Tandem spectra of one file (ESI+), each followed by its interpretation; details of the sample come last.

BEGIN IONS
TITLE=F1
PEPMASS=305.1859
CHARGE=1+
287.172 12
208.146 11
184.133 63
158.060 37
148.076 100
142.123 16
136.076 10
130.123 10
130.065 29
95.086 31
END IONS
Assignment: Ion C17H25N2O3+, likely [M+H]+ of C17H24N2O3; structure open. Confidence 0.73. RT = 8.2 min.
Peak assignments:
95.086 = C7H11+
130.065 = C9H8N+
130.123 = C7H16NO+
136.076 = C8H10NO+
142.123 = C8H16NO+
148.076 = C9H10NO+
158.060 = C10H8NO+
184.133 = C10H18NO2+
208.146 = C13H20O2+•

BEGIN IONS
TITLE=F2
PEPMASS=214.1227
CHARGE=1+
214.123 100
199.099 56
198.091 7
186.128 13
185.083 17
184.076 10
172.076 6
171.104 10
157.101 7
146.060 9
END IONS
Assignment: Composition C14H16NO+; not identified further. Confidence 1.00. RT = 8.4 min.
Peak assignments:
146.060 = C9H8NO+ (loss of C5H8)
157.101 = C12H13+ (loss of C2H3NO)
171.104 = C12H13N+•
172.076 = C11H10NO+ (loss of C3H6)
184.076 = C12H10NO+ (loss of C2H6)
185.083 = C12H11NO+•
186.128 = C13H16N+ (loss of CO)
198.091 = C13H12NO+ (loss of CH4)
199.099 = C13H13NO+•
214.123 = C14H16NO+ (precursor)

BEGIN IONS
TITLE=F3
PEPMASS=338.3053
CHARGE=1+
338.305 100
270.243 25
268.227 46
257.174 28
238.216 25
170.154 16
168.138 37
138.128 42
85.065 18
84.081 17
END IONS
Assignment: Composition C21H40NO2+; not identified further. Confidence 0.98. RT = 8.3 min.
Peak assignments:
84.081 = C5H10N+
85.065 = C5H9O+
138.128 = C9H16N+
168.138 = C10H18NO+
170.154 = C10H20NO+
238.216 = C15H28NO+
268.227 = C16H30NO2+ (loss of C5H10)
270.243 = C16H32NO2+ (loss of C5H8)
338.305 = C21H40NO2+ (precursor)

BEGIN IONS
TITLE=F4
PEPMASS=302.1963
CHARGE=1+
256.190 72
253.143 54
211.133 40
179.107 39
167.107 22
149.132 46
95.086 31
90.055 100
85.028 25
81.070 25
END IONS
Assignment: Ion C15H28NO5+, likely [M+H]+ of C15H27NO5; structure open. Confidence 0.96. RT = 8.3 min.
Peak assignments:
81.070 = C6H9+
85.028 = C4H5O2+
90.055 = C3H8NO2+
95.086 = C7H11+
149.132 = C11H17+
167.107 = C10H15O2+
211.133 = C12H19O3+ (loss of C3H9NO2)
253.143 = C14H21O4+ (loss of CH7NO)
256.190 = C14H26NO3+ (loss of CH2O2)

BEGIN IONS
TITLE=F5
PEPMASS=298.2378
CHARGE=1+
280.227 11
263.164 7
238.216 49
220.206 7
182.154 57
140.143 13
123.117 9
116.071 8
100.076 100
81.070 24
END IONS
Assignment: Ion C17H32NO3+, likely [M+H]+ of C17H31NO3; structure open. Confidence 0.88. RT = 8.3 min.
Peak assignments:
81.070 = C6H9+
100.076 = C5H10NO+
116.071 = C5H10NO2+
123.117 = C9H15+
140.143 = C9H18N+
182.154 = C11H20NO+
220.206 = C15H26N+ (loss of C2H6O3)
238.216 = C15H28NO+ (loss of C2H4O2)
280.227 = C17H30NO2+ (loss of H2O)

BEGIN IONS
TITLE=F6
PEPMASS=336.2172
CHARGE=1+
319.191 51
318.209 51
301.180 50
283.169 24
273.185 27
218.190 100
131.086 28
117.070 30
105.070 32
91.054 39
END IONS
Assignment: Ion C19H30NO4+, likely [M+H]+ of C19H29NO4; structure open. Confidence 0.94. RT = 8.6 min.
Peak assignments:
91.054 = C7H7+
105.070 = C8H9+
117.070 = C9H9+
131.086 = C10H11+
218.190 = C15H24N+
273.185 = C18H25O2+ (loss of CH5NO2)
283.169 = C19H23O2+ (loss of 2 H2O + NH3)
301.180 = C19H25O3+ (loss of H2O + NH3)
319.191 = C19H27O4+ (loss of NH3)

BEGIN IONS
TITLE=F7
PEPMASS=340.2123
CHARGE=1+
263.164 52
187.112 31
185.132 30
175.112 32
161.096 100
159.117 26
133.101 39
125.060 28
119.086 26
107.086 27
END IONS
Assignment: Composition C18H30NO5+; not identified further. Confidence 1.00. RT = 8.6 min.
Peak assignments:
107.086 = C8H11+
119.086 = C9H11+
125.060 = C7H9O2+
159.117 = C12H15+
161.096 = C11H13O+
175.112 = C12H15O+
185.132 = C14H17+
187.112 = C13H15O+
263.164 = C16H23O3+ (loss of C2H7NO2)

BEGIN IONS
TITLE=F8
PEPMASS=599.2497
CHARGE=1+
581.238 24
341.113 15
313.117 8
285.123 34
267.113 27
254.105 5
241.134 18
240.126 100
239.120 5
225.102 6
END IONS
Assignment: Ion C33H35N4O7+, likely [M+H]+ of C33H34N4O7; structure open. Confidence 0.97. RT = 8.4 min.
Peak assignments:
225.102 = C14H13N2O+
240.126 = C15H16N2O+•
241.134 = C15H17N2O+
267.113 = C16H15N2O2+
285.123 = C16H17N2O3+
313.117 = C17H17N2O4+
341.113 = C18H17N2O5+
581.238 = C33H33N4O6+ (loss of H2O)
Structure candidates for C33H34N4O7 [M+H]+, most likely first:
0.07 C=CC1=C(C)C(=Cc2[nH]c(C(=O)c3[nH]c(C=C4NC(=O)C(C)=C4CCC(=O)O)c(CCC(=O)O)c3C)c(C)c2C=C)NC1=O
0.07 C=CC1=C(C)C(=O)NC1=Cc1[nH]c(C(=O)c2[nH]c(C=C3NC(=O)C(C)=C3CCC(=O)O)c(CCC(=O)O)c2C)c(C=C)c1C
0.03 C=CC1=C(C)C(=Cc2[nH]c(C(=O)c3[nH]c(C=C4NC(=O)C(C)=C4C=C)c(C)c3CCC(=O)O)c(CCC(=O)O)c2C)NC1=O
0.83 other

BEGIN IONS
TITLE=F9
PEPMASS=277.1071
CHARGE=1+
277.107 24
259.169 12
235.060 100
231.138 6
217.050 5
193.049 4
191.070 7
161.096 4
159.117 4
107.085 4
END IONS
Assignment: Composition C15H17O5+; not identified further. Confidence 0.99. RT = 8.5 min.
Peak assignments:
107.085 = C8H11+
191.070 = C11H11O3+ (loss of C4H6O2)
193.049 = C10H9O4+ (loss of C5H8O)
217.050 = C12H9O4+ (loss of C3H8O)
235.060 = C12H11O5+ (loss of C3H6)
277.107 = C15H17O5+ (precursor)

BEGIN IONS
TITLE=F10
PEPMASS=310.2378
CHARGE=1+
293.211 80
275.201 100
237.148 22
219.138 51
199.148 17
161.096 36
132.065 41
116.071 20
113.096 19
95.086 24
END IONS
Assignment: Composition C18H32NO3+; not identified further. Confidence 0.97. RT = 8.3 min.
Peak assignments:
95.086 = C7H11+
113.096 = C7H13O+
161.096 = C11H13O+
199.148 = C15H19+
237.148 = C14H21O3+ (loss of C4H11N)
275.201 = C18H27O2+ (loss of H2O + NH3)
293.211 = C18H29O3+ (loss of NH3)

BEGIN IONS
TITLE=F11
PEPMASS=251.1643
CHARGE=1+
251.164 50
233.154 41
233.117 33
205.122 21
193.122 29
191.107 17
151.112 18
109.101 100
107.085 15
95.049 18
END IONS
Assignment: Composition C15H23O3+; not identified further. Confidence 1.00. RT = 8.3 min.
Peak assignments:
95.049 = C6H7O+
107.085 = C8H11+
109.101 = C8H13+
151.112 = C10H15O+
191.107 = C12H15O2+ (loss of C3H8O)
193.122 = C12H17O2+ (loss of C3H6O)
205.122 = C13H17O2+ (loss of C2H6O)
233.154 = C15H21O2+ (loss of H2O)
251.164 = C15H23O3+ (precursor)

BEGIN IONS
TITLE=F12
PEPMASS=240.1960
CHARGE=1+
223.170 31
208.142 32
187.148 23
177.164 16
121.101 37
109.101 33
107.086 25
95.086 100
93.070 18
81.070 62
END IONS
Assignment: Composition C14H26NO2+; not identified further. Confidence 0.99. RT = 8.6 min.
Peak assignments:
81.070 = C6H9+
93.070 = C7H9+
95.086 = C7H11+
107.086 = C8H11+
109.101 = C8H13+
177.164 = C13H21+ (loss of CH5NO2)
187.148 = C14H19+ (loss of 2 H2O + NH3)
223.170 = C14H23O2+ (loss of NH3)

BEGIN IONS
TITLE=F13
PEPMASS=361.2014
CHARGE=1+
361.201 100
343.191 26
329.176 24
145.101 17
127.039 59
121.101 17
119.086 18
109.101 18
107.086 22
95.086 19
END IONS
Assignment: Composition C21H29O5+; not identified further. Confidence 1.00. RT = 8.6 min.
Peak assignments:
95.086 = C7H11+
107.086 = C8H11+
109.101 = C8H13+
119.086 = C9H11+
127.039 = C6H7O3+
145.101 = C11H13+
329.176 = C20H25O4+ (loss of CH4O)
343.191 = C21H27O4+ (loss of H2O)
361.201 = C21H29O5+ (precursor)

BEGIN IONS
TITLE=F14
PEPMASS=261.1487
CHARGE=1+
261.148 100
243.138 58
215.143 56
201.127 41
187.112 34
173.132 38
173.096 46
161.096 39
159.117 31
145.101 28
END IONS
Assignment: Composition C16H21O3+; not identified further. Confidence 1.00. RT = 8.4 min.
Peak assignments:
145.101 = C11H13+
159.117 = C12H15+
161.096 = C11H13O+
173.096 = C12H13O+ (loss of C4H8O2)
173.132 = C13H17+ (loss of C3H4O3)
187.112 = C13H15O+ (loss of C3H6O2)
201.127 = C14H17O+ (loss of C2H4O2)
215.143 = C15H19O+ (loss of CH2O2)
243.138 = C16H19O2+ (loss of H2O)
261.148 = C16H21O3+ (precursor)

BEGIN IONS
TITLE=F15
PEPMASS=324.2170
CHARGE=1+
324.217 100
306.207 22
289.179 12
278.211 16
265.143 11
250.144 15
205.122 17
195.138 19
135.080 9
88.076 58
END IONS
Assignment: Composition C18H30NO4+; not identified further. Confidence 1.00. RT = 8.5 min.
Peak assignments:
88.076 = C4H10NO+
135.080 = C9H11O+
195.138 = C12H19O2+
205.122 = C13H17O2+
250.144 = C14H20NO3+ (loss of C4H10O)
265.143 = C15H21O4+ (loss of C3H9N)
278.211 = C17H28NO2+ (loss of CH2O2)
289.179 = C18H25O3+ (loss of H2O + NH3)
306.207 = C18H28NO3+ (loss of H2O)
324.217 = C18H30NO4+ (precursor)

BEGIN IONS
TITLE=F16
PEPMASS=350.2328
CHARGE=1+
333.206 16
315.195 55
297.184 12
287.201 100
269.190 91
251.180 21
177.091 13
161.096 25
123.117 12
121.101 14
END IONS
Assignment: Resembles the [M+NH4]+ spectrum of Ambrosic acid (C=C(C(=O)O)C1CC2(C)C(=O)CCC23OC1CC3C, m/z 282.1700); the precursor differs by +C5H8. Formula C20H28O4, [M+NH4]+. The scaffold is a hypothesis. RT = 8.6 min.
Peak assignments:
161.096 = C11H13O+
177.091 = C11H13O2+
251.180 = C19H23+ (loss of CH9NO4)
269.190 = C19H25O+ (loss of CH7NO3)
287.201 = C19H27O2+ (loss of CH5NO2)
297.184 = C20H25O2+ (loss of 2 H2O + NH3)
315.195 = C20H27O3+ (loss of H2O + NH3)
333.206 = C20H29O4+ (loss of NH3)

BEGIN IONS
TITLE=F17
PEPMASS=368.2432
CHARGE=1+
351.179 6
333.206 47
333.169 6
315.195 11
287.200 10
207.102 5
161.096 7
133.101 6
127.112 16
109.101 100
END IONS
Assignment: Composition C20H34NO5+; not identified further. Confidence 1.00. RT = 8.3 min.
Peak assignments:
109.101 = C8H13+
127.112 = C8H15O+
161.096 = C11H13O+
207.102 = C12H15O3+
287.200 = C19H27O2+ (loss of CH7NO3)
315.195 = C20H27O3+ (loss of 2 H2O + NH3)
333.206 = C20H29O4+ (loss of H2O + NH3)

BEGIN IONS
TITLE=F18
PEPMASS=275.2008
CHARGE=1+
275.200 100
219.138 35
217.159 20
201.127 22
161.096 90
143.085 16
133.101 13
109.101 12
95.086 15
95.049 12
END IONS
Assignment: Composition C18H27O2+; not identified further. Confidence 1.00. RT = 8.3 min.
Peak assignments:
95.049 = C6H7O+
95.086 = C7H11+
109.101 = C8H13+
143.085 = C11H11+
161.096 = C11H13O+
201.127 = C14H17O+ (loss of C4H10O)
217.159 = C15H21O+ (loss of C3H6O)
219.138 = C14H19O2+ (loss of C4H8)
275.200 = C18H27O2+ (precursor)

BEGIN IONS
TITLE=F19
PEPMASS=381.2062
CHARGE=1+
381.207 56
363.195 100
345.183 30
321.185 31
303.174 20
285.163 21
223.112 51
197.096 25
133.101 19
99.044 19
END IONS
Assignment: Composition C24H29O4+; not identified further. Confidence 0.98. RT = 8.5 min.
Peak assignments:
99.044 = C5H7O2+
197.096 = C14H13O+
223.112 = C16H15O+
285.163 = C22H21+ (loss of C2H8O4)
303.174 = C22H23O+ (loss of C2H6O3)
321.185 = C22H25O2+ (loss of C2H4O2)
363.195 = C24H27O3+ (loss of H2O)
381.207 = C24H29O4+ (precursor)

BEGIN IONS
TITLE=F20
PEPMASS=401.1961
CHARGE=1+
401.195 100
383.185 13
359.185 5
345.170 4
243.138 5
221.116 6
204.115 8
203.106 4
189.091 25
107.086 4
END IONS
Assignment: Composition C23H29O6+; not identified further. Confidence 1.00. RT = 8.3 min.
Peak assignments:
107.086 = C8H11+
189.091 = C12H13O2+
203.106 = C13H15O2+
204.115 = C13H16O2+•
221.116 = C13H17O3+
243.138 = C16H19O2+
345.170 = C20H25O5+ (loss of C3H4O)
359.185 = C21H27O5+ (loss of C2H2O)
383.185 = C23H27O5+ (loss of H2O)
401.195 = C23H29O6+ (precursor)

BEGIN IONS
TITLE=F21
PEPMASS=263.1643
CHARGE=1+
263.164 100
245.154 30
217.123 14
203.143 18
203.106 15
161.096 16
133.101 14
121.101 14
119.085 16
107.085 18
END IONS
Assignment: Composition C16H23O3+; not identified further. Confidence 1.00. RT = 8.3 min.
Peak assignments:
107.085 = C8H11+
119.085 = C9H11+
161.096 = C11H13O+
203.106 = C13H15O2+ (loss of C3H8O)
203.143 = C14H19O+ (loss of C2H4O2)
217.123 = C14H17O2+ (loss of C2H6O)
245.154 = C16H21O2+ (loss of H2O)
263.164 = C16H23O3+ (precursor)

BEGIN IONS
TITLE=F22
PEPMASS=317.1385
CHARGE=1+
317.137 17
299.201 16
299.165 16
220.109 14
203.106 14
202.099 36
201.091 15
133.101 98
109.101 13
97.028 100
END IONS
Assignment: Composition C18H21O5+; not identified further. Confidence 1.00. RT = 8.5 min.
Peak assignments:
97.028 = C5H5O2+
109.101 = C8H13+
201.091 = C13H13O2+
202.099 = C13H14O2+•
203.106 = C13H15O2+
220.109 = C13H16O3+•
317.137 = C18H21O5+ (precursor)

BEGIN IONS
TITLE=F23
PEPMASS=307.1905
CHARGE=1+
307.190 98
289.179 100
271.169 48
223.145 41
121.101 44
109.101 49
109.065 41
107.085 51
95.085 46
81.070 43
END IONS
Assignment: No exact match. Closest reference: Dihydroartemisinin, CC1CCC2C(C)C(O)OC3OC4(C)CCC1C32OO4 ([M+H-2H2O]+ 249.1485), shifted by +58.0419 (+C3H6O). Ion formula C18H27O4+. The link is tentative. RT = 8.4 min.
Peak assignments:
81.070 = C6H9+
95.085 = C7H11+
107.085 = C8H11+
109.065 = C7H9O+
271.169 = C18H23O2+ (loss of 2 H2O)
289.179 = C18H25O3+ (loss of H2O)
307.190 = C18H27O4+ (precursor)

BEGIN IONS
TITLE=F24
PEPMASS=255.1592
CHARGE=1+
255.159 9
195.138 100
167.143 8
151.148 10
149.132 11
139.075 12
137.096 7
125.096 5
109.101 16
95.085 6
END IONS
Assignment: Composition C14H23O4+; not identified further. Confidence 0.99. RT = 8.5 min.
Peak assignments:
95.085 = C7H11+
109.101 = C8H13+
125.096 = C8H13O+
137.096 = C9H13O+
139.075 = C8H11O2+
149.132 = C11H17+
151.148 = C11H19+
167.143 = C11H19O+ (loss of C3H4O3)
195.138 = C12H19O2+ (loss of C2H4O2)
255.159 = C14H23O4+ (precursor)

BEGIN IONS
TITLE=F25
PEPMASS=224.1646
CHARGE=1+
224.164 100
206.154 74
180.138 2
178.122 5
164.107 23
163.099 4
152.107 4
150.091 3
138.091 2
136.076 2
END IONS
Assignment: Ion C13H22NO2+, likely [M+H]+ of C13H21NO2; structure open. Confidence 0.86. RT = 8.2 min.
Peak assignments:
152.107 = C9H14NO+ (loss of C4H8O)
164.107 = C10H14NO+ (loss of C3H8O)
178.122 = C11H16NO+ (loss of C2H6O)
206.154 = C13H20NO+ (loss of H2O)
224.164 = C13H22NO2+ (precursor)

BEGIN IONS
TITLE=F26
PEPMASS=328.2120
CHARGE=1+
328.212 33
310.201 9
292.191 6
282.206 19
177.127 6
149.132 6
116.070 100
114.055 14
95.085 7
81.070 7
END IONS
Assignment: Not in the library, but it fragments like 3-hydroxyundecanoyl proline (CCCCCCCCC(O)CC(=O)N1CCCC1C(=O)O) offset by +27.9949 = +CO. Ion C17H30NO5+, neutral C17H29NO5. The scaffold is a hypothesis. RT = 8.4 min.
Peak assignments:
81.070 = C6H9+
95.085 = C7H11+
114.055 = C5H8NO2+
116.070 = C5H10NO2+
149.132 = C11H17+
177.127 = C12H17O+
282.206 = C16H28NO3+ (loss of CH2O2)
310.201 = C17H28NO4+ (loss of H2O)
328.212 = C17H30NO5+ (precursor)

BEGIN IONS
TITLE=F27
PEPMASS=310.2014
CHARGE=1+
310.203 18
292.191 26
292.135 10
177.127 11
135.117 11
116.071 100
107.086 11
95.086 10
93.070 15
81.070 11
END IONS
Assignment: Composition C17H28NO4+; not identified further. Confidence 1.00. RT = 8.5 min.
Peak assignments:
81.070 = C6H9+
93.070 = C7H9+
95.086 = C7H11+
107.086 = C8H11+
116.071 = C5H10NO2+
135.117 = C10H15+
177.127 = C12H17O+
292.191 = C17H26NO3+ (loss of H2O)
310.203 = C17H28NO4+ (precursor)

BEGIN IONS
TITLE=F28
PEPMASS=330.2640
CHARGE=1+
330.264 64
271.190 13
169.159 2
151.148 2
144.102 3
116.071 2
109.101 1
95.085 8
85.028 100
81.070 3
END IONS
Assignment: Level 3: CAR 11:0 | C18H35NO4 | [M+H]+. RT = 8.5 min.
Peak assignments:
85.028 = C4H5O2+
95.085 = C7H11+
271.190 = C15H27O4+ (loss of C3H9N)
330.264 = C18H36NO4+ (precursor)

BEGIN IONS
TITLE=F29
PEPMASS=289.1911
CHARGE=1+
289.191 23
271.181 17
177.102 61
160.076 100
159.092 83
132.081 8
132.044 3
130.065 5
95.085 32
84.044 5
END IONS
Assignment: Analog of Trp-C7:0 (CCCCCCC(=O)NC(Cc1c[nH]c2ccccc12)C(=O)O); mass difference -27.9949, -CO. So [M+H]+ of C17H24N2O2. Treat the relationship as a lead only. RT = 8.4 min.
Peak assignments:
95.085 = C7H11+
130.065 = C9H8N+
132.081 = C9H10N+
159.092 = C10H11N2+
160.076 = C10H10NO+
177.102 = C10H13N2O+
271.181 = C17H23N2O+ (loss of H2O)
289.191 = C17H25N2O2+ (precursor)

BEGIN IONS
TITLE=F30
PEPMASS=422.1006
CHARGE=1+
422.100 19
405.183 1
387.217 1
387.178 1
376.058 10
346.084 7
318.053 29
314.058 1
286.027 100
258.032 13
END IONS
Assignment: [M+H]+, C20H20ClNO7, CCOC(=O)c1c(COCC(=O)O)nc(C)c(C(=O)OC)c1-c1ccccc1Cl, O-Des[2-aminoethyl]-O-carboxymethyl dehydroamlodipine [level 2]. RT = 8.5 min.
Peak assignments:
286.027 = C15H9ClNO3+
314.058 = C17H13ClNO3+
318.053 = C16H13ClNO4+
346.084 = C18H17ClNO4+ (loss of C2H4O3)
376.058 = C18H15ClNO6+ (loss of C2H6O)
422.100 = C20H21ClNO7+ (precursor)

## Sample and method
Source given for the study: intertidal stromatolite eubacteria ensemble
MS platform: Q Exactive
Sample metadata: setting: stromatolite barrage pool; site: S8; material: pool water (dissolved organic matter); method: C18 reverse phase, positive ESI, Q Exactive; extract: methanol (100%)
Project: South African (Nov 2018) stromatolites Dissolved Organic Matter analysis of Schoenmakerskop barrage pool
